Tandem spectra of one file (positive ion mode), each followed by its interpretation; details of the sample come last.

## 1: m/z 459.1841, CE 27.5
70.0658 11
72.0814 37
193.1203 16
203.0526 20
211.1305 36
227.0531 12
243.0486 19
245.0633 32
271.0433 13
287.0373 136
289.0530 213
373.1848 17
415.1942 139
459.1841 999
Ion C19H32NaO11+, likely [M+Na]+ of C19H32O11; structure open. Confidence 0.96.

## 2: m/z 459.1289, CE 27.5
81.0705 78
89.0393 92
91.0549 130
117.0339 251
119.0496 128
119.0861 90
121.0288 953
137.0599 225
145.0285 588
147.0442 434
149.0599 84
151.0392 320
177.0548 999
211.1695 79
The ion is C23H23O10+. Confidence 0.98.

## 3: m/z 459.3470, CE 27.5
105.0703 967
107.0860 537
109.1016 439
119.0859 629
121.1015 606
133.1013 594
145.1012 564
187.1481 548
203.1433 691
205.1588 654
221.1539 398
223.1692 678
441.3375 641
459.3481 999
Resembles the [M+H-H2O]+ spectrum of a known compound (CCOC(=O)CCC(C)C1CCC2C3CCC4CC(O)CCC4(C)C3CC(O)C12C, m/z 403.3207); the precursor differs by +C3H4O. That gives C29H47O4+. The link is tentative.

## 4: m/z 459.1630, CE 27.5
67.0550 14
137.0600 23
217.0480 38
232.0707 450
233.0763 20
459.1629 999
Main product ions: 217.0480 C10H10NaO4+, 137.0600 C8H9O2+. Ion C22H28NaO9+, likely [M+Na]+ of C22H28O9; structure open. Confidence 0.93.
Structure candidates for C22H28O9 [M+Na]+, most likely first: 0.49 COc1cc(C(O)C(CO)Oc2c(OC)cc(C=CCO)cc2OC)cc(OC)c1O; 0.51 something else

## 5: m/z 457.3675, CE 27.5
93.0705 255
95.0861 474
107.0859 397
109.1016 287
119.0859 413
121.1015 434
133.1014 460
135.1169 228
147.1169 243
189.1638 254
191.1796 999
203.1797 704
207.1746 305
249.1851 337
Ion C30H49O3+, likely [M+H]+ of C30H48O3; structure open. Class: Prenol lipids. Confidence 0.92.
Structure candidates for C30H48O3 [M+H]+, most likely first: 0.30 Oleanolic acid, CC1(C)CCC2(C(=O)O)CCC3(C)C(=CCC4C5(C)CCC(O)C(C)(C)C5CCC43C)C2C1; 0.15 Ursolic acid, CC1CCC2(C(=O)O)CCC3(C)C(=CCC4C5(C)CCC(O)C(C)(C)C5CCC43C)C2C1C; 0.08 CC(C)=C1CCC2(C(=O)O)CCC3(C)C(CCC4C5(C)CCC(O)C(C)(C)C5CCC43C)C12; 0.04 28-oxoallobetulin, CC1(C)CCC23CCC4(C)C(CCC5C6(C)CCC(O)C(C)(C)C6CCC54C)C2C1OC3=O; 0.03 Maprounic acid, CC1(C)CCC2(C(=O)O)CC=C3C(C)(CCC4C3(C)CCC3C(C)(C)C(O)CCC43C)C2C1; 0.40 something else

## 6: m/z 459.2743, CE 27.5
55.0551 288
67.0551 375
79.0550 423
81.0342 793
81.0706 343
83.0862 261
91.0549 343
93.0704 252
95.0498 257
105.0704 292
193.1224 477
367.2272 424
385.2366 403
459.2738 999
The ion is C27H39O6+. Confidence 0.96.

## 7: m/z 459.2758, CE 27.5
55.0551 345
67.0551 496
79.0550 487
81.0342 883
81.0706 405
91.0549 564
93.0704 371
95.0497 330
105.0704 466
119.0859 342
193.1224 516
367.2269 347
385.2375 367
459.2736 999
The ion is C27H39O6+. Confidence 0.94.

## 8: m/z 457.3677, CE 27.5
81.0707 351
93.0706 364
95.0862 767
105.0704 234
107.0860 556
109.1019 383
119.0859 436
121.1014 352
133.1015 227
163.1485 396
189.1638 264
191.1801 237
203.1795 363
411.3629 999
Fragments: 411.3629 C29H47O+, 107.0860 C8H11+, 95.0862 C7H11+. Ion C30H49O3+, likely [M+H]+ of C30H48O3; structure open. Class: Prenol lipids. Confidence 0.95.
Structure candidates for C30H48O3 [M+H]+, most likely first: 0.30 Oleanolic acid, CC1(C)CCC2(C(=O)O)CCC3(C)C(=CCC4C5(C)CCC(O)C(C)(C)C5CCC43C)C2C1; 0.15 Ursolic acid, CC1CCC2(C(=O)O)CCC3(C)C(=CCC4C5(C)CCC(O)C(C)(C)C5CCC43C)C2C1C; 0.08 CC(C)=C1CCC2(C(=O)O)CCC3(C)C(CCC4C5(C)CCC(O)C(C)(C)C5CCC43C)C12; 0.04 28-oxoallobetulin, CC1(C)CCC23CCC4(C)C(CCC5C6(C)CCC(O)C(C)(C)C6CCC54C)C2C1OC3=O; 0.03 Maprounic acid, CC1(C)CCC2(C(=O)O)CC=C3C(C)(CCC4C3(C)CCC3C(C)(C)C(O)CCC43C)C2C1; 0.40 something else

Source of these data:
Study organism: Rosa multiflora
Instrument: Q Exactive
Dataset: Reference metabolome of Rosa multiflora, several tissues, redundant spectra removed
